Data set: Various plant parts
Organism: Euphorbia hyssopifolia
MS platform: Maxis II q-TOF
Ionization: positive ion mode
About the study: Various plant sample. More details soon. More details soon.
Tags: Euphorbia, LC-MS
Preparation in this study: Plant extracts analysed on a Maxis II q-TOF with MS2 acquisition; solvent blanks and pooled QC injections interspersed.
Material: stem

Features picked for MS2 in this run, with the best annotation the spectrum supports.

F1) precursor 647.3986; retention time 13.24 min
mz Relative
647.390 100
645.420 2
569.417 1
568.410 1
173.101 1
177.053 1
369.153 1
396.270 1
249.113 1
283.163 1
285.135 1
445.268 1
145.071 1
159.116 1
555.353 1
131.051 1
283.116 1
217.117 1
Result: Unknown.

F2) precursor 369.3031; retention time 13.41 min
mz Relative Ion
127.039 100 C6H7O3+
145.050 26 C6H9O4+
99.044 18 C5H7O2+
128.042 8
Result: Likely formula C22H40O4 ([M+H]+, ion C22H41O4+). Likely class: Fatty Acyls.

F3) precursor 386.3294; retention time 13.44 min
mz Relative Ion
127.039 100 C6H7O3+
145.050 45 C6H9O4+
257.174 16 C14H25O4+
99.044 13 C5H7O2+
369.299 8 C22H41O4+ (NH3 lost)
128.043 7
239.164 4
Result: Likely formula C22H40O4 ([M+NH4]+, ion C22H44NO4+). Likely class: Fatty Acyls.

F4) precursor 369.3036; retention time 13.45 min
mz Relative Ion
127.039 100 C6H7O3+
145.049 23 C6H9O4+
99.044 20 C5H7O2+
128.043 7
Result: Likely formula C22H40O4 ([M+H]+, ion C22H41O4+). Likely class: Fatty Acyls.

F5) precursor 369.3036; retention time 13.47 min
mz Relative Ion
127.039 100 C6H7O3+
145.050 24 C6H9O4+
99.044 19 C5H7O2+
128.042 9
Result: Likely formula C22H40O4 ([M+H]+, ion C22H41O4+). Likely class: Fatty Acyls.

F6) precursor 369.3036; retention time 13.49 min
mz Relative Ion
127.039 100 C6H7O3+
145.049 33 C6H9O4+
99.044 17 C5H7O2+
128.041 8
Result: Likely formula C22H40O4 ([M+H]+, ion C22H41O4+). Likely class: Fatty Acyls.

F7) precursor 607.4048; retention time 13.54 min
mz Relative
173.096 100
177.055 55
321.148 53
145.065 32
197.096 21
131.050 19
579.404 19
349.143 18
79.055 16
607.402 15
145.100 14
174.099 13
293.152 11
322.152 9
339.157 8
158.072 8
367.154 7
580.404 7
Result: No annotation.

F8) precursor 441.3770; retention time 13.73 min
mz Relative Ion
441.373 100 C30H49O2+ precursor
423.362 18 C30H47O+ (H2O lost)
424.365 7
439.318 5
109.101 5 C8H13+
405.350 5
121.101 5
271.205 4 C19H27O+
273.223 4
289.215 4
229.196 3 C17H25+
249.183 3
259.207 3 C18H27O+
255.212 3 C19H27+
173.132 3 C13H17+
287.236 3 C20H31O+
123.117 2 C9H15+
135.118 2 C10H15+
Result: The ion is C30H49O2+.
Candidates, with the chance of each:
  Protopanaxatriol, CC(C)=CCCC(C)(O)C1CCC2(C)C1C(O)CC1C3(C)CCC(O)C(C)(C)C3C(O)CC12C as [M+H-2H2O]+ 7%
  CC(CCC1OC1(C)C)C1CCC2(C)C3CCC4C(C)(C)C(=O)CCC45CC35CCC12C as [M+H]+ 6%
  CC(CC=CC(C)(C)O)C1CCC2(C)C3CCC4C(C)(C)C(=O)CCC45CC35CCC12C as [M+H]+ 4%
  none of these 83%

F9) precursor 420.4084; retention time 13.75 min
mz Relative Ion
403.378 100 C24H51O4+ (NH3 lost)
151.096 95 C6H15O4+
89.060 36
404.382 29
133.086 23
152.101 8
85.102 6
107.076 5
165.089 5
177.129 4
Result: Likely formula C24H50O4 ([M+NH4]+, ion C24H54NO4+).
Candidates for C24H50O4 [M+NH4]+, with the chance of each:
  2-[2-(2-octadecoxyethoxy)ethoxy]ethanol, CCCCCCCCCCCCCCCCCCOCCOCCOCCO 50%
  CC(C)CCCCCCCCCCCCCCCOCCOCCOCCO (in silico) 3%
  none of these 47%

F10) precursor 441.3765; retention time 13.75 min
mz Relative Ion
441.372 100 C30H49O2+ precursor
423.361 24 C30H47O+ (H2O lost)
424.367 7
439.321 7
109.102 5 C8H13+
259.204 5
273.220 5 C19H29O+
95.086 4 C7H11+
173.132 4 C13H17+
255.212 3 C19H27+
215.180 3 C16H23+
161.132 3 C12H17+
405.355 3
159.115 3
121.103 3
289.217 3 C19H29O2+
249.186 3 C16H25O2+
273.261 3
Result: The ion is C30H49O2+.

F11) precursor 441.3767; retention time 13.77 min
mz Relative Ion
441.373 100 C30H49O2+ precursor
423.363 27 C30H47O+ (H2O lost)
259.206 10 C18H27O+
424.367 9
109.104 7
121.103 7
439.316 6
149.134 6
123.117 5 C9H15+
195.174 5 C13H23O+
95.086 5 C7H11+
255.210 4 C19H27+
137.132 4 C10H17+
405.350 4 C30H45+ (2 H2O lost)
275.198 4
135.119 3
283.240 3
273.223 3 C19H29O+
Result: The ion is C30H49O2+.

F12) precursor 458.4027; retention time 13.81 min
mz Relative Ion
423.362 100 C30H47O+ (H2O + NH3 lost)
191.180 89 C14H23+
149.133 54
109.101 51 C8H13+
135.117 47 C10H15+
441.373 38 C30H49O2+ (NH3 lost)
123.117 33 C9H15+
163.147 33
424.366 32
147.117 31
193.157 31
121.100 31
217.193 30
189.166 29
95.087 29 C7H11+
231.211 28 C17H27+
161.135 28
175.146 26
Result: Likely formula C30H48O2 ([M+NH4]+, ion C30H52NO2+).

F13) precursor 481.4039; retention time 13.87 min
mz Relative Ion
222.113 100 C12H16NO3+
240.124 56 C12H18NO4+
464.375 20 C28H50NO4+ (NH3 lost)
334.238 17
352.249 15 C20H34NO4+
223.115 14
241.126 8
194.117 7 C11H16NO2+
465.374 6
335.240 5
353.252 4
113.133 4 C8H17+
Result: The ion is C28H53N2O4+. Likely class: Fatty Acyls.

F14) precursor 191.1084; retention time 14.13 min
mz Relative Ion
145.101 100 C11H13+ (CH2O2 lost)
191.106 66 C12H15O2+ precursor
173.096 33 C12H13O+ (H2O lost)
117.070 27 C9H9+ (C3H6O2 lost)
145.064 17 C10H9O+ (C2H6O lost)
105.070 15 C8H9+ (C4H6O2 lost)
131.085 15 C10H11+ (C2H4O2 lost)
107.087 12
91.055 11 C7H7+
131.047 10
130.081 7
146.106 7
143.084 6
158.071 6
119.084 6
93.070 5 C7H9+ (C5H6O2 lost)
174.102 5
135.044 5 C8H7O2+ (C4H8 lost)
Result: The ion is C12H15O2+.

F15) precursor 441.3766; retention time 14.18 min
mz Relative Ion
441.372 100 C30H49O2+ precursor
301.252 38 C21H33O+
235.168 13
423.360 11
191.180 10 C14H23+
302.258 9
149.132 5
189.165 5 C14H21+
425.378 5
109.102 5
121.101 5
123.116 5
439.357 4
439.322 4
119.085 4 C9H11+
175.149 4 C13H19+
217.160 4 C15H21O+
107.087 3
Result: Likely formula C30H48O2 ([M+H]+, ion C30H49O2+). Likely class: Prenol lipids.

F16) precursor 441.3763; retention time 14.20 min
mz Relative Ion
441.372 100 C30H49O2+ precursor
301.253 33 C21H33O+
235.168 16 C15H23O2+
423.363 11 C30H47O+ (H2O lost)
302.257 10
191.180 9 C14H23+
149.132 7
95.050 7 C6H7O+
189.163 7
109.103 6
123.116 6 C9H15+
121.101 5
133.103 5
236.173 4
405.351 4 C30H45+ (2 H2O lost)
119.086 4 C9H11+
424.365 3
177.164 3 C13H21+
Result: The ion is C30H49O2+. Likely class: Prenol lipids.

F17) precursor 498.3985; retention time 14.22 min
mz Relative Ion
191.106 100 C12H15O2+
145.102 96 C11H13+
273.258 75 C20H33+
149.132 37
217.194 27 C16H25+
109.101 26 C8H13+
203.180 25 C15H23+
163.147 24
121.102 22
274.262 21
147.117 18
173.095 16 C12H13O+
135.117 15 C10H15+
123.117 15 C9H15+
191.181 15
177.164 13 C13H21+
91.055 13 C7H7+
192.111 13
Result: Likely formula C32H48O3 ([M+NH4]+, ion C32H52NO3+). Likely class: Prenol lipids.

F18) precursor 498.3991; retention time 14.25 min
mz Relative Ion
191.107 100 C12H15O2+
145.101 92 C11H13+
273.257 82 C20H33+
149.132 46
217.195 32 C16H25+
203.180 26 C15H23+
163.148 26 C12H19+
109.101 23 C8H13+
121.101 20
177.164 18 C13H21+
274.261 17
147.116 16
173.096 16 C12H13O+
123.117 15 C9H15+
192.109 15
91.055 15 C7H7+
191.179 14 C14H23+
95.086 14 C7H11+
Result: Likely formula C32H48O3 ([M+NH4]+, ion C32H52NO3+). Likely class: Prenol lipids.

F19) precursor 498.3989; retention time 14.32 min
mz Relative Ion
145.101 100 C11H13+
191.106 96
273.257 76 C20H33+
149.133 36
217.195 27 C16H25+
173.096 23 C12H13O+
163.149 22 C12H19+
203.179 21 C15H23+
191.181 19
135.117 17 C10H15+
95.086 17 C7H11+
91.055 16 C7H7+
147.116 16
109.100 16
123.116 15
135.045 14 C8H7O2+
121.101 14
274.261 13
Result: Likely formula C32H48O3 ([M+NH4]+, ion C32H52NO3+). Likely class: Prenol lipids.

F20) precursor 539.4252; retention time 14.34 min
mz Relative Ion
189.091 100 C12H13O2+
133.065 20 C9H9O+
161.094 16
161.059 7 C10H9O2+
160.051 6
190.094 5
265.103 5
Result: The ion is C34H55N2O3+. This ion alone may not settle the call.

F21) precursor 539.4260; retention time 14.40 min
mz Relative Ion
189.091 100 C12H13O2+
147.082 15 C10H11O+
133.064 15 C9H9O+
161.065 11
161.096 10 C11H13O+
479.386 9
537.531 9
178.058 7
299.308 6
149.134 6
190.096 6
145.103 6
131.060 6 C8H7N2+
174.098 4
Result: The ion is C34H55N2O3+. This ion alone may not settle the call.

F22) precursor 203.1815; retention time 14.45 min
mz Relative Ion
203.179 100 C15H23+ precursor
147.117 12
133.101 9 C10H13+ (C5H10 lost)
109.102 9 C8H13+ (C7H10 lost)
107.085 8 C8H11+ (C7H12 lost)
105.070 7 C8H9+ (C7H14 lost)
119.085 6 C9H11+ (C6H12 lost)
81.070 5 C6H9+
161.132 5 C12H17+ (C3H6 lost)
121.102 5
95.086 4 C7H11+
135.117 2 C10H15+ (C5H8 lost)
123.114 1
148.122 1
186.107 1
169.085 1
175.175 1
77.060 1
Result: The ion is C15H23+.

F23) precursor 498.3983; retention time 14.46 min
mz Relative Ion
191.107 100 C12H15O2+
273.257 59 C20H33+
173.096 50 C12H13O+
145.102 32 C11H13+
149.133 29
97.065 27 C6H9O+
217.195 21 C16H25+
163.148 20 C12H19+
203.180 19 C15H23+
109.101 18 C8H13+
192.110 15
121.101 14
177.164 13 C13H21+
191.179 12 C14H23+
274.259 11
123.117 11 C9H15+
95.086 11 C7H11+
135.081 9 C9H11O+
Result: Likely formula C32H48O3 ([M+NH4]+, ion C32H52NO3+). Likely class: Prenol lipids.

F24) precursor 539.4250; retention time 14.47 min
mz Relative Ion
147.080 100 C10H11O+
148.083 51
479.388 29 C33H51O2+ (CH4N2O lost)
119.085 19 C9H11+
480.385 12 C32H50NO2+ (C2H5NO lost)
189.089 9
91.055 8 C7H7+
502.399 8
149.088 5
503.407 5
92.058 5
133.064 4 C9H9O+
129.071 4 C10H9+
259.243 4 C19H31+
Result: The ion is C34H55N2O3+. This ion alone may not settle the call.

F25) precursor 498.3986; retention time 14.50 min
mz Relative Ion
191.107 100 C12H15O2+
273.257 60 C20H33+
173.096 42 C12H13O+
145.101 35 C11H13+
149.133 28
97.065 24 C6H9O+
217.195 21 C16H25+
163.148 19 C12H19+
203.180 15 C15H23+
274.261 14
177.163 14 C13H21+
192.109 14
121.100 11
109.101 11 C8H13+
189.164 10 C14H21+
191.179 10 C14H23+
135.117 9 C10H15+
123.117 9 C9H15+
Result: Likely formula C32H48O3 ([M+NH4]+, ion C32H52NO3+). Likely class: Prenol lipids.

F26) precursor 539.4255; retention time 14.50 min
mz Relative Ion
147.082 100 C10H11O+
479.390 58 C33H51O2+ (CH4N2O lost)
189.092 39 C12H13O2+
148.083 38
119.087 27 C9H11+
480.388 23
229.082 15
161.094 15
145.099 13
149.093 11 C5H13N2O3+
502.394 10
299.308 9
133.063 9
463.368 7 C31H47N2O+ (C3H8O2 lost)
273.256 7
191.105 7
91.053 7
149.134 7
Result: The ion is C34H55N2O3+. This ion alone may not settle the call.

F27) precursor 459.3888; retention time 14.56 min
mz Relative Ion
149.096 100 C10H13O+
121.103 52
423.362 33 C30H47O+ (2 H2O lost)
191.182 27
441.369 25
163.148 25 C12H19+
149.133 24
93.070 22 C7H9+
135.117 22 C10H15+
95.085 20 C7H11+
109.102 20 C8H13+
177.165 19 C13H21+
81.071 19
123.118 17
205.195 15 C15H25+
79.055 15 C6H7+
457.212 14
442.380 14 C30H50O2+•
Result: Likely formula C30H50O3 ([M+H]+, ion C30H51O3+).

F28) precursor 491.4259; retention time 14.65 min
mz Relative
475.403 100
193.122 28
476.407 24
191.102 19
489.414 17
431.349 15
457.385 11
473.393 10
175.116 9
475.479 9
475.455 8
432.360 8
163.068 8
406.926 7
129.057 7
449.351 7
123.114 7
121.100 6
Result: Unassigned.

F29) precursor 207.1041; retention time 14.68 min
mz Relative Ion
133.065 100 C9H9O+ (C3H6O2 lost)
161.096 73 C11H13O+ (CH2O2 lost)
189.090 66 C12H13O2+ (H2O lost)
207.102 33 C12H15O3+ precursor
105.070 17 C8H9+
83.050 14 C5H7O+
171.082 14
161.059 12
162.101 11
134.069 11
111.043 9 C6H7O2+ (C6H8O lost)
190.096 9
160.054 9
143.086 9 C11H11+ (CH2O2 + H2O lost)
147.080 9 C10H11O+ (C2H4O2 lost)
109.064 7
107.049 7 C7H7O+
128.063 7
Result: Likely formula C12H14O3 ([M+H]+, ion C12H15O3+).
